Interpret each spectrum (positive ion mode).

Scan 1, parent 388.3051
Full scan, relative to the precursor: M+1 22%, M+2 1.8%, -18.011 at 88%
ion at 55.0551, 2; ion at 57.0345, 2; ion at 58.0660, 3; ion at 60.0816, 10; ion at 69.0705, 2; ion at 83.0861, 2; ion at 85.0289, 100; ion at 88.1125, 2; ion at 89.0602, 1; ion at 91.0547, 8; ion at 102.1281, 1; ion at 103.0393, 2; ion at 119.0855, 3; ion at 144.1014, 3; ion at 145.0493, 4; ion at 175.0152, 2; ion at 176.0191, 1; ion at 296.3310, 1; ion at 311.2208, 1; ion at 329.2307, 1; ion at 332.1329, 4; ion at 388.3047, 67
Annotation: acylcarnitine; CAR 14:0;O; C21H41NO5; [M+H]+. It comes off at 48 s. CE 40.
Fragment ions: 60.0816 C3H10N+; 85.0289 C4H5O2+; 91.0547 C7H7+; 388.3047 C21H42NO5+ (precursor)

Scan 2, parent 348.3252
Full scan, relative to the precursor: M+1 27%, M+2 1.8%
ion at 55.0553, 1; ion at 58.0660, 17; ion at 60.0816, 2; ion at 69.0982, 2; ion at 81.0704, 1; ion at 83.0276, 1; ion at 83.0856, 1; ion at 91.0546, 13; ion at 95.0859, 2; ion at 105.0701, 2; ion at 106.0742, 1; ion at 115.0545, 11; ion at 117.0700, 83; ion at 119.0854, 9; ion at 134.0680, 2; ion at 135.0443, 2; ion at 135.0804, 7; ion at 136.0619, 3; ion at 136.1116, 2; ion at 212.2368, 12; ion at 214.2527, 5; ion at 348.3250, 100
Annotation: The ion is C23H42NO+. Class: Benzene and substituted derivatives. It comes off at 48 s. CE 40.
Fragment ions: 58.0660 C3H8N+; 91.0546 C7H7+; 115.0545 C9H7+; 117.0700 C9H9+; 119.0854 C9H11+; 135.0804 C9H11O+; 212.2368 C14H30N+; 214.2527 C14H32N+; 348.3250 C23H42NO+ (precursor)
Chance of each structure for C23H42NO [M]+: 23% CCCCCCCCCCCC[N+](C)(C)C(C)C(O)c1ccccc1; 77% none of these

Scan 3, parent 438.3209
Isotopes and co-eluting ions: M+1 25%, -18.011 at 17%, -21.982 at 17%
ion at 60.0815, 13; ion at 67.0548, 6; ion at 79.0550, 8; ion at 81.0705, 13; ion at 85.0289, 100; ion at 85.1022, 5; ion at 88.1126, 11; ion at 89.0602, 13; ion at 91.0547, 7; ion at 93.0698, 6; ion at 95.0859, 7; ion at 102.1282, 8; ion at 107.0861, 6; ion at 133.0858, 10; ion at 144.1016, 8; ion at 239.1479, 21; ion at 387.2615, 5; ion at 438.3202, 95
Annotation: Lipid: CAR 18:3;O (C25H43NO5, [M+H]+). The places of the oxygens and of any double bond are not determined. It comes off at 49 s. CE 40.
Fragment ions: 60.0815 C3H10N+; 67.0548 C5H7+; 79.0550 C6H7+; 81.0705 C6H9+; 85.0289 C4H5O2+; 85.1022 C6H13+; 88.1126 C5H14N+; 91.0547 C7H7+; 93.0698 C7H9+; 95.0859 C7H11+; 102.1282 C6H16N+; 107.0861 C8H11+; 144.1016 C7H14NO2+; 438.3202 C25H44NO5+ (precursor)

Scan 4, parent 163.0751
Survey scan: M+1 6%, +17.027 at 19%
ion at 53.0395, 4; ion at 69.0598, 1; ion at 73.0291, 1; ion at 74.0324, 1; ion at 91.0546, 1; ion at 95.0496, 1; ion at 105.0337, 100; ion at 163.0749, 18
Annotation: The ion is C10H11O2+. It comes off at 51 s. CE 40.
Fragment ions: 53.0395 C4H5+; 105.0337 C7H5O+ loss of C3H6O; 163.0749 C10H11O2+ (precursor)

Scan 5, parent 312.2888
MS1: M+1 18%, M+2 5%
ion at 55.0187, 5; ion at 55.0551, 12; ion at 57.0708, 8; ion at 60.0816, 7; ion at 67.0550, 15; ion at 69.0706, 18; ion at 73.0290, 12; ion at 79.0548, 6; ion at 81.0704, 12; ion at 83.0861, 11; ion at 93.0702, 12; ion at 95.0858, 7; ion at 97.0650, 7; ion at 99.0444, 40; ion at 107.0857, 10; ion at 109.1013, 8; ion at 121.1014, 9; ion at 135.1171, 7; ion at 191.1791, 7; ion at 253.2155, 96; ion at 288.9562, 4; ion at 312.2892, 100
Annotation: Likely formula C19H38NO2 ([M]+, ion C19H38NO2+). Class: Organonitrogen compounds. It comes off at 51 s. CE 40.
Fragment ions: 55.0187 C3H3O+; 55.0551 C4H7+; 57.0708 C4H9+; 60.0816 C3H10N+; 67.0550 C5H7+; 69.0706 C5H9+; 73.0290 C3H5O2+; 79.0548 C6H7+; 81.0704 C6H9+; 83.0861 C6H11+; 93.0702 C7H9+; 95.0858 C7H11+; 97.0650 C6H9O+; 99.0444 C5H7O2+; 107.0857 C8H11+; 109.1013 C8H13+; 121.1014 C9H13+; 135.1171 C10H15+; 253.2155 C16H29O2+ loss of C3H9N; 312.2892 C19H38NO2+ (precursor)

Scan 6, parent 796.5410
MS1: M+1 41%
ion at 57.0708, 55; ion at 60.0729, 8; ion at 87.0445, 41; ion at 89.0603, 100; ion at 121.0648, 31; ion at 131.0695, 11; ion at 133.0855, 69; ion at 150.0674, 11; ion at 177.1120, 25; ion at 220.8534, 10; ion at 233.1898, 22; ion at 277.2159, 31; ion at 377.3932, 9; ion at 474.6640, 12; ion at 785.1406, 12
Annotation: Likely formula C40H74O14 ([M+NH4]+, ion C40H78NO14+). Class: Benzene and substituted derivatives. It comes off at 53 s. CE 40.
Fragment ions: 57.0708 C4H9+; 87.0445 C4H7O2+; 89.0603 C4H9O2+; 121.0648 C8H9O+; 133.0855 C6H13O3+; 150.0674 C9H10O2+•; 177.1120 C8H17O4+; 233.1898 C16H25O+; 277.2159 C18H29O2+
Chance of each structure for C40H74O14 [M+NH4]+: 48% Triton X-100.13, CC(C)(C)CC(C)(C)c1ccc(OCCOCCOCCOCCOCCOCCOCCOCCOCCOCCOCCOCCOCCO)cc1; 15% CCCCCCCCc1ccc(OCCOCCOCCOCCOCCOCCOCCOCCOCCOCCOCCOCCOCCO)cc1; 37% none of these

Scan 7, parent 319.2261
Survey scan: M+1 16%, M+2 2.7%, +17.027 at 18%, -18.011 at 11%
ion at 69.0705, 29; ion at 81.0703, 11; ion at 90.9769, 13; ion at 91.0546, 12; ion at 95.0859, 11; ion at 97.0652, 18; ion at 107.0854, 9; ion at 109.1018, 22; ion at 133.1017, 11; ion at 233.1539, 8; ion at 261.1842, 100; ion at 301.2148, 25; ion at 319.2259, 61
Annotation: Tentative composition C20H31O3+. It comes off at 54 s. CE 40.
Fragment ions: 69.0705 C5H9+; 81.0703 C6H9+; 91.0546 C7H7+; 95.0859 C7H11+; 97.0652 C6H9O+; 107.0854 C8H11+; 109.1018 C8H13+; 133.1017 C10H13+; 233.1539 C15H21O2+ loss of C5H10O; 261.1842 C17H25O2+ loss of C3H6O; 319.2259 C20H31O3+ (precursor)

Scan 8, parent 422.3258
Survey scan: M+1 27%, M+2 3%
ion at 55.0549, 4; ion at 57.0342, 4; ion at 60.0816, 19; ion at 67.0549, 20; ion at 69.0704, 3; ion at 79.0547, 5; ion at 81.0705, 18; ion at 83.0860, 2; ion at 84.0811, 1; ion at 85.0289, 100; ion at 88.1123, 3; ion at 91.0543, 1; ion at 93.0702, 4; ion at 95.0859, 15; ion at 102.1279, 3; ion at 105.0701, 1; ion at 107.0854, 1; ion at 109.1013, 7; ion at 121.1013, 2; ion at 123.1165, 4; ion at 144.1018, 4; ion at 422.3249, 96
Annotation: The ion is C25H44NO4+. Class: Fatty Acyls. It comes off at 55 s. CE 40.
Fragment ions: 60.0816 C3H10N+; 67.0549 C5H7+; 79.0547 C6H7+; 81.0705 C6H9+; 85.0289 C4H5O2+; 93.0702 C7H9+; 95.0859 C7H11+; 109.1013 C8H13+; 144.1018 C7H14NO2+; 422.3249 C25H44NO4+ (precursor)

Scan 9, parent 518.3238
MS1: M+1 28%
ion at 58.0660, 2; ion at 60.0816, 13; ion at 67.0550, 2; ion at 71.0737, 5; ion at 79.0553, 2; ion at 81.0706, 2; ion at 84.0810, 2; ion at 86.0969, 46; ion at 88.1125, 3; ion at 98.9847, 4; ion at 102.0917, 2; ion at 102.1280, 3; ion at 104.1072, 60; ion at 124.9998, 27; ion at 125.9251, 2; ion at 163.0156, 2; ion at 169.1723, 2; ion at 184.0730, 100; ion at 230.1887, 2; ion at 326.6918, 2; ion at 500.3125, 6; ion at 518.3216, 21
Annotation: Fragments are those of a lysophosphatidylcholine. Mass fits LPC 18:3, C26H48NO7P, as [M+H]+. The chain is known only by its carbons and double bonds. It comes off at 55 s. CE 40.
Fragment ions: 60.0816 C3H10N+; 86.0969 C5H12N+; 104.1072 C5H14NO+; 124.9998 C2H6O4P+; 184.0730 C5H15NO4P+; 500.3125 C26H47NO6P+ loss of H2O; 518.3216 C26H49NO7P+ (precursor)

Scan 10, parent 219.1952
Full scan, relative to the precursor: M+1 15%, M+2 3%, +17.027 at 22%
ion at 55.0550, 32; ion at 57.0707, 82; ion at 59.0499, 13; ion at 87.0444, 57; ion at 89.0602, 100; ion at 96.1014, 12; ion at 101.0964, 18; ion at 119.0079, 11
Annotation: Likely formula C12H26O3 ([M+H]+, ion C12H27O3+). Class: Organooxygen compounds. It comes off at 55 s. CE 40.
Fragment ions: 55.0550 C4H7+; 57.0707 C4H9+; 59.0499 C3H7O+; 87.0444 C4H7O2+; 101.0964 C6H13O+
Chance of each structure for C12H26O3 [M+H]+: 45% 1-[2-(2-butoxyethoxy)ethoxy]butane, CCCCOCCOCCOCCCC; 55% none of these

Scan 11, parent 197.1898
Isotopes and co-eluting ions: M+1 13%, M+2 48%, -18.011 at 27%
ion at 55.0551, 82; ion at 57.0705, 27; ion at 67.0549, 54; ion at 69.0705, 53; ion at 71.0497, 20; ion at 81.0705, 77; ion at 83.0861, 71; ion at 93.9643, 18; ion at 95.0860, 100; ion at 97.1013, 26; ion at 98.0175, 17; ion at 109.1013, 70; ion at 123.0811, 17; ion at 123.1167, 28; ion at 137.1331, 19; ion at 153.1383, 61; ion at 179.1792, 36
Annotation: The ion is C13H25O+. It comes off at 56 s. CE 40.
Fragment ions: 55.0551 C4H7+; 57.0705 C4H9+; 67.0549 C5H7+; 69.0705 C5H9+; 71.0497 C4H7O+; 81.0705 C6H9+; 83.0861 C6H11+; 95.0860 C7H11+; 97.1013 C7H13+; 109.1013 C8H13+ loss of C5H12O; 123.1167 C9H15+ loss of C4H10O; 137.1331 C10H17+ loss of C3H8O; 179.1792 C13H23+ loss of H2O

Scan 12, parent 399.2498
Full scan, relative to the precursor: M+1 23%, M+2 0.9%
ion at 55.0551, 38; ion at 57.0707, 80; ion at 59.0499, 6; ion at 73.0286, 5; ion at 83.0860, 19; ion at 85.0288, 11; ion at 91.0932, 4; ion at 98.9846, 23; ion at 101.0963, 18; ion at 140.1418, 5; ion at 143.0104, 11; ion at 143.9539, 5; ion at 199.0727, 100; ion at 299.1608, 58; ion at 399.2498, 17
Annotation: The ion is C18H40O7P+. Class: Organic phosphoric acids and derivatives. It comes off at 57 s. CE 40.
Fragment ions: 55.0551 C4H7+; 57.0707 C4H9+; 59.0499 C3H7O+; 73.0286 C3H5O2+; 83.0860 C6H11+; 85.0288 C4H5O2+; 98.9846 H4O4P+; 101.0963 C6H13O+; 143.0104 C2H8O5P+; 199.0727 C6H16O5P+; 399.2498 C18H40O7P+ (precursor)

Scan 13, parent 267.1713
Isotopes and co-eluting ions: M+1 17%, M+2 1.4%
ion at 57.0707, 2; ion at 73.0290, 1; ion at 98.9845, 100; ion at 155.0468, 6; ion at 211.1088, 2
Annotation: Tributyl phosphate, CCCCOP(=O)(OCCCC)OCCCC; C12H27O4P, [M+H]+. No standard was run. Class: Organic phosphoric acids and derivatives. It comes off at 57 s. CE 40.
Fragment ions: 98.9845 H4O4P+; 155.0468 C4H12O4P+
Chance of each structure for C12H27O4P [M+H]+: 91% Tributyl phosphate, CCCCOP(=O)(OCCCC)OCCCC; 9% none of these

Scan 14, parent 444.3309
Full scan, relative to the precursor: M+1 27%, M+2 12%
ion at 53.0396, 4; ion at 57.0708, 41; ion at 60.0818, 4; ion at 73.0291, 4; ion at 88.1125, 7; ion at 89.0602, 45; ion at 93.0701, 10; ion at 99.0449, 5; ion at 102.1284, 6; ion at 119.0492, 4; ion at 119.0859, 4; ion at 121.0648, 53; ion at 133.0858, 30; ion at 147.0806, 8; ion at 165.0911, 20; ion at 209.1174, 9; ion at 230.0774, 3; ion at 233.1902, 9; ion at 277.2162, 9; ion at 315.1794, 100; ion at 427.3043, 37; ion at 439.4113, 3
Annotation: The ion is C24H46NO6+. Class: Benzene and substituted derivatives. It comes off at 60 s. CE 40.
Fragment ions: 57.0708 C4H9+; 93.0701 C7H9+; 99.0449 C5H7O2+; 119.0492 C8H7O+; 121.0648 C8H9O+; 147.0806 C10H11O+; 165.0911 C10H13O2+; 209.1174 C12H17O3+; 233.1902 C16H25O+; 315.1794 C16H27O6+; 427.3043 C24H43O6+ loss of NH3

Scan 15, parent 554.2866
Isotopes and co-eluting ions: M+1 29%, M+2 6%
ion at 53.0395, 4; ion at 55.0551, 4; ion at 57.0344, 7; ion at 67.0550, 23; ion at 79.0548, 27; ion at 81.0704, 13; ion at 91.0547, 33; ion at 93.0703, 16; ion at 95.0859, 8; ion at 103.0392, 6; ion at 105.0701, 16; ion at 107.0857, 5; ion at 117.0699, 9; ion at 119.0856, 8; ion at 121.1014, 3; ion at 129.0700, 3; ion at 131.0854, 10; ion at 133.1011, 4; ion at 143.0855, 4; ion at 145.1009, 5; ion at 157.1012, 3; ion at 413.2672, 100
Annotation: Formula only (level 4): C28H44NO8P, [M+H]+. It comes off at 61 s. CE 40.
Fragment ions: 53.0395 C4H5+; 57.0344 C3H5O+; 67.0550 C5H7+; 79.0548 C6H7+; 81.0704 C6H9+; 91.0547 C7H7+; 93.0703 C7H9+; 95.0859 C7H11+; 103.0392 C4H7O3+; 105.0701 C8H9+; 107.0857 C8H11+; 117.0699 C9H9+; 119.0856 C9H11+; 131.0854 C10H11+; 133.1011 C10H13+; 143.0855 C11H11+; 145.1009 C11H13+

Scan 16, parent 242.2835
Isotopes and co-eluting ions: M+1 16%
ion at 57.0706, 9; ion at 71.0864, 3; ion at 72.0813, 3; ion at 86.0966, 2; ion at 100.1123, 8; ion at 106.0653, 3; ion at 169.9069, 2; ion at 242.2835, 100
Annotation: The ion is C16H36N+. It comes off at 62 s. CE 40.
Fragment ions: 57.0706 C4H9+; 71.0864 C5H11+; 72.0813 C4H10N+; 86.0966 C5H12N+; 100.1123 C6H14N+; 242.2835 C16H36N+ (precursor)

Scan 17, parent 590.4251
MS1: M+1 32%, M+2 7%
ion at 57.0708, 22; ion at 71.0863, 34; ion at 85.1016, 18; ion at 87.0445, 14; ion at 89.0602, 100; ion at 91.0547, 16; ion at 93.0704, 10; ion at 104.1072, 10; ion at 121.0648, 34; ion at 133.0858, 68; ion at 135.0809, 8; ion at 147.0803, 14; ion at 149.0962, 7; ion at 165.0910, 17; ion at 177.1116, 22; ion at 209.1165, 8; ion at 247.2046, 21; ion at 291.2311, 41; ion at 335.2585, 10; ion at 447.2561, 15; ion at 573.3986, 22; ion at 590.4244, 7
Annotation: The ion is C31H60NO9+. Class: Phenol ethers. It comes off at 64 s. CE 40.
Fragment ions: 57.0708 C4H9+; 71.0863 C5H11+; 85.1016 C6H13+; 87.0445 C4H7O2+; 91.0547 C7H7+; 93.0704 C7H9+; 121.0648 C8H9O+; 135.0809 C9H11O+; 147.0803 C10H11O+; 149.0962 C10H13O+; 165.0910 C10H13O2+; 291.2311 C19H31O2+; 573.3986 C31H57O9+ loss of NH3; 590.4244 C31H60NO9+ (precursor)

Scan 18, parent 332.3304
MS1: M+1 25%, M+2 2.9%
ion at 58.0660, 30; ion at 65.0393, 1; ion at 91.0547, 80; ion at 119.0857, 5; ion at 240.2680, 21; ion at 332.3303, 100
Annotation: Benzyl-dimethyl-tetradecylammonium, CCCCCCCCCCCCCC[N+](C)(C)Cc1ccccc1 or a close isomer (C23H42N, [M]+). Class: Benzene and substituted derivatives. It comes off at 65 s. CE 40.
Fragment ions: 58.0660 C3H8N+; 91.0547 C7H7+; 119.0857 C9H11+; 240.2680 C16H34N+ loss of C7H8; 332.3303 C23H42N+ (precursor)
Chance of each structure for C23H42N [M]+: 96% Benzyl-dimethyl-tetradecylammonium, CCCCCCCCCCCCCC[N+](C)(C)Cc1ccccc1; 4% none of these

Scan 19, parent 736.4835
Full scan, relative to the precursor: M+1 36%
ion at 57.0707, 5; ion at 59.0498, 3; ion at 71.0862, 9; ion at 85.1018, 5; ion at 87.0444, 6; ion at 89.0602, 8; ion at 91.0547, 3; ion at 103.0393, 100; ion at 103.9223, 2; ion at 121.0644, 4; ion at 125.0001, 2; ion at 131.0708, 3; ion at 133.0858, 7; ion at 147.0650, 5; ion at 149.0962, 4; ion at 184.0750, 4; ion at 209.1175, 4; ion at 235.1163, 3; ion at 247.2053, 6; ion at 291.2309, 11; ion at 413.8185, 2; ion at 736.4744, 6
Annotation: Likely formula C37H66O13 ([M+NH4]+, ion C37H70NO13+). Class: Phenol ethers. It comes off at 68 s. CE 40.
Fragment ions: 57.0707 C4H9+; 71.0862 C5H11+; 85.1018 C6H13+; 87.0444 C4H7O2+; 89.0602 C4H9O2+; 103.0393 C4H7O3+; 133.0858 C6H13O3+; 147.0650 C6H11O4+; 247.2053 C17H27O+
Chance of each structure for C37H66O13 [M+NH4]+: 45% CCCCCCCCCc1ccc(OCCOCCOCCOCCOCCOCCOCCOCCOCCOCCOCC(=O)O)cc1; 7% CCC(C)CCC(CC)c1ccc(OCCOCCOCCOCCOCCOCCOCCOCCOCCOCCOCC(=O)O)cc1; 48% none of these

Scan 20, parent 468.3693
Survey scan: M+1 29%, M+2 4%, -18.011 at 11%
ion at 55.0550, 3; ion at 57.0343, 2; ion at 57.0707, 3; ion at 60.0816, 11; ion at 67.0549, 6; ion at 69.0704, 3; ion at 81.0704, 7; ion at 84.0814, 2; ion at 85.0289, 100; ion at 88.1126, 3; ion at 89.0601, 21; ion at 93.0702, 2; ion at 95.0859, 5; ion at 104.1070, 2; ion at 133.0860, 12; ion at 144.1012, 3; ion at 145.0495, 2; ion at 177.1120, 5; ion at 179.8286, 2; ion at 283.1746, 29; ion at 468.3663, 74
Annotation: CAR 20:2;O, C27H49NO5, [M+H]+; acylcarnitine by its class-specific fragments. It comes off at 68 s. CE 40.
Fragment ions: 60.0816 C3H10N+; 67.0549 C5H7+; 81.0704 C6H9+; 85.0289 C4H5O2+; 95.0859 C7H11+; 468.3663 C27H50NO5+ (precursor)

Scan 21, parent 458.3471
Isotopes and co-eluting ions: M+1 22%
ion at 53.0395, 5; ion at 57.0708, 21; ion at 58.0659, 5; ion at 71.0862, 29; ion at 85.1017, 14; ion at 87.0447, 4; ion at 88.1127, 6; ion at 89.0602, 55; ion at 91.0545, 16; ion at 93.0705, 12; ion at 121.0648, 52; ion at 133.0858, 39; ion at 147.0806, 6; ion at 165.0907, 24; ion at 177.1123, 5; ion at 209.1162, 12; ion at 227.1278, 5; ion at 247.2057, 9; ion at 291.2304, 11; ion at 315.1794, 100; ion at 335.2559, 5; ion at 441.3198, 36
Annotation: The ion is C25H48NO6+. Class: Benzene and substituted derivatives. It comes off at 68 s. CE 40.
Fragment ions: 53.0395 C4H5+; 57.0708 C4H9+; 71.0862 C5H11+; 85.1017 C6H13+; 87.0447 C4H7O2+; 91.0545 C7H7+; 93.0705 C7H9+; 121.0648 C8H9O+; 147.0806 C10H11O+; 165.0907 C10H13O2+; 227.1278 C12H19O4+; 247.2057 C17H27O+; 315.1794 C16H27O6+; 441.3198 C25H45O6+ loss of NH3

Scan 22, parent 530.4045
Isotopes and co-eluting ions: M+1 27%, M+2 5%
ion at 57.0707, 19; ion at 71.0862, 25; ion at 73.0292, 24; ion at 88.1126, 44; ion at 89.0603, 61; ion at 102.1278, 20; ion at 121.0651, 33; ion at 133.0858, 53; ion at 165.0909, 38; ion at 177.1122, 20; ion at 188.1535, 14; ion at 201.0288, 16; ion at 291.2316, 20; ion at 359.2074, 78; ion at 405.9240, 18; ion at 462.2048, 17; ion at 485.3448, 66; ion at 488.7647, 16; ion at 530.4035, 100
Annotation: The ion is C29H56NO7+. It comes off at 68 s. CE 40.
Fragment ions: 57.0707 C4H9+; 71.0862 C5H11+; 73.0292 C3H5O2+; 121.0651 C8H9O+; 165.0909 C10H13O2+; 291.2316 C19H31O2+; 359.2074 C18H31O7+; 530.4035 C29H56NO7+ (precursor)

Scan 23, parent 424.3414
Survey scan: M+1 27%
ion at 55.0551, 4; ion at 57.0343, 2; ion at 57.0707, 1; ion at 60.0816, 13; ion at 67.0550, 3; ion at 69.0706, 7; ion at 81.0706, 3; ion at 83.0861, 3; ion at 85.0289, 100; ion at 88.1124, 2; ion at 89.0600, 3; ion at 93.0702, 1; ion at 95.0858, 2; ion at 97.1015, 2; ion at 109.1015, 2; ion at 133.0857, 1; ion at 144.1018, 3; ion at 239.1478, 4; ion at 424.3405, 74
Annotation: The ion is C25H46NO4+. Class: Fatty Acyls. It comes off at 69 s. CE 40.
Fragment ions: 55.0551 C4H7+; 60.0816 C3H10N+; 69.0706 C5H9+; 85.0289 C4H5O2+; 424.3405 C25H46NO4+ (precursor)

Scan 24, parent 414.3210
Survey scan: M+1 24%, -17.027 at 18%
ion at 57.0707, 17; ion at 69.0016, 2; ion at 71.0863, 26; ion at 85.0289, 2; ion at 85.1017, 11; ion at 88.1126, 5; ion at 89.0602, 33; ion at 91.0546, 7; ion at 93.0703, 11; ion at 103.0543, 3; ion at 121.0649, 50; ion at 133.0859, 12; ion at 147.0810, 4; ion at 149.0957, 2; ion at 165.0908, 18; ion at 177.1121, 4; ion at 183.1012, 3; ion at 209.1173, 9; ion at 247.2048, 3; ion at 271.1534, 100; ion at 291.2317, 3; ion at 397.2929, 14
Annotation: The ion is C23H44NO5+. It comes off at 71 s. CE 40.
Fragment ions: 57.0707 C4H9+; 71.0863 C5H11+; 85.1017 C6H13+; 91.0546 C7H7+; 93.0703 C7H9+; 121.0649 C8H9O+; 165.0908 C10H13O2+; 209.1173 C12H17O3+; 271.1534 C14H23O5+

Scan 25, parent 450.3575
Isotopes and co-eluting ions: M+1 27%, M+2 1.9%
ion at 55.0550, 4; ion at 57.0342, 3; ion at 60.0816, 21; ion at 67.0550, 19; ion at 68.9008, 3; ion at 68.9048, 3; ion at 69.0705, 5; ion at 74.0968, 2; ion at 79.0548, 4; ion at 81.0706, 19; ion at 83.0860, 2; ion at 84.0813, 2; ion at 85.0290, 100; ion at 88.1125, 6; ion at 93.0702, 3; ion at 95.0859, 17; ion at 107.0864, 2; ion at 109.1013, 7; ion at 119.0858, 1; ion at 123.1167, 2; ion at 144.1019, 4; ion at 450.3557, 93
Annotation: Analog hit: CAR 20:4 | [M+H]+ | delta +2.0157 | +H2. Likely C27H47NO4, observed as [M+H]+. Likely change: two more hydrogens (a reduced form). The scaffold is a hypothesis. It comes off at 71 s. CE 40.
Fragment ions: 55.0550 C4H7+; 57.0342 C3H5O+; 60.0816 C3H10N+; 67.0550 C5H7+; 69.0705 C5H9+; 79.0548 C6H7+; 81.0706 C6H9+; 83.0860 C6H11+; 85.0290 C4H5O2+; 93.0702 C7H9+; 95.0859 C7H11+; 107.0864 C8H11+; 109.1013 C8H13+; 119.0858 C9H11+; 123.1167 C9H15+; 144.1019 C7H14NO2+; 450.3557 C27H48NO4+ (precursor)

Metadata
Source: Mus musculus
Mass spectrometer: Thermo Q Exactive Plus Orbitrap
Treatment: sham surgery (control)
Genotype: Fgf21 floxed control (wild type)
Time: 2 weeks post-surgery
Material: heart
Method: positive ion mode, reversed phase C18
Run details: surgery: Sham
Data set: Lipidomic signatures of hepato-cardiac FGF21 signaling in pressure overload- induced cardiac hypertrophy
